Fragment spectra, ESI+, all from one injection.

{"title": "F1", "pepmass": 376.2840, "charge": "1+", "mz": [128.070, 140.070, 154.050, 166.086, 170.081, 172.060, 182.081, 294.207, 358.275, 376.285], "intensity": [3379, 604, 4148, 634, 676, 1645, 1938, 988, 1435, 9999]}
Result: Best ion formula, uncertain: C23H38NO3+. It comes off at 940 s.
Peak formulas, by exact mass: m/z 376.285 precursor; m/z 358.275 C23H36NO2+ (H2O lost); m/z 294.207 C17H28NO3+ (C6H10 lost); m/z 182.081 C9H12NO3+; m/z 170.081 C8H12NO3+; m/z 166.086 C9H12NO2+; m/z 154.050 C7H8NO3+; m/z 140.070 C7H10NO2+; m/z 128.070 C6H10NO2+

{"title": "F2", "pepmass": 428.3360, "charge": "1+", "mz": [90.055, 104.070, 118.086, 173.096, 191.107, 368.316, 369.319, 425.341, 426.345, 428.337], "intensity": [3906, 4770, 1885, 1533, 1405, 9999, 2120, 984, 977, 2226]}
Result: Ion formula C24H46NO5+; adduct and structure open. It comes off at 921 s.
Peak formulas, by exact mass: m/z 428.337 precursor; m/z 368.316 C22H42NO3+ (C2H4O2 lost); m/z 191.107 C12H15O2+; m/z 173.096 C12H13O+; m/z 118.086 C5H12NO2+; m/z 104.070 C4H10NO2+; m/z 90.055 C3H8NO2+

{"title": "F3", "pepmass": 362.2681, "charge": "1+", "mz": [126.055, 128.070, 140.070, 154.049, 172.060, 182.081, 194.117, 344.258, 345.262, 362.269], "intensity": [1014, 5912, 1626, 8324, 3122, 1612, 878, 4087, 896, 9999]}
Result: Ion formula C22H36NO3+; adduct and structure open. It comes off at 920 s.
Peak formulas, by exact mass: m/z 362.269 precursor; m/z 344.258 C22H34NO2+ (H2O lost); m/z 194.117 C11H16NO2+; m/z 182.081 C9H12NO3+; m/z 154.049 C7H8NO3+; m/z 140.070 C7H10NO2+; m/z 128.070 C6H10NO2+; m/z 126.055 C6H8NO2+

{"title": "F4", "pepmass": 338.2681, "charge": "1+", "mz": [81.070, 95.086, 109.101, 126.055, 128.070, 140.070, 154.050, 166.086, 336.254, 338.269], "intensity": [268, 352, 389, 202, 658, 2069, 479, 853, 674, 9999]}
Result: Ion formula C20H36NO3+; adduct and structure open. It comes off at 925 s.
Peak formulas, by exact mass: m/z 338.269 precursor; m/z 166.086 C9H12NO2+; m/z 154.050 C7H8NO3+; m/z 140.070 C7H10NO2+; m/z 128.070 C6H10NO2+; m/z 126.055 C6H8NO2+; m/z 109.101 C8H13+; m/z 95.086 C7H11+; m/z 81.070 C6H9+

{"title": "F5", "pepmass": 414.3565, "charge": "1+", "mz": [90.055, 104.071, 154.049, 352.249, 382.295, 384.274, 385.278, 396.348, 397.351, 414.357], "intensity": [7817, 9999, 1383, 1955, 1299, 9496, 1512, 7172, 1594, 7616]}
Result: Ion formula C24H48NO4+; adduct and structure open. It comes off at 944 s.
Peak formulas, by exact mass: m/z 414.357 precursor; m/z 396.348 C24H46NO3+ (H2O lost); m/z 104.071 C4H10NO2+; m/z 90.055 C3H8NO2+

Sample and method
Organism: Melophlus (sponge)
Study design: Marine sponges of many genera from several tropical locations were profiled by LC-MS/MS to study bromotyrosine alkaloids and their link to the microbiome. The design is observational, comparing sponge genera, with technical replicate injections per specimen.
Sample: setting: Guam; method: C18 reversed phase, positive ESI, Bruker ImpactII Qq-TOF; material: frozen sponge tissue; extract: dichloromethane-methanol (1:1)
Dataset: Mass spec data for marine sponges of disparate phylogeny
Keywords: Marine sponge, Natural products
MassIVE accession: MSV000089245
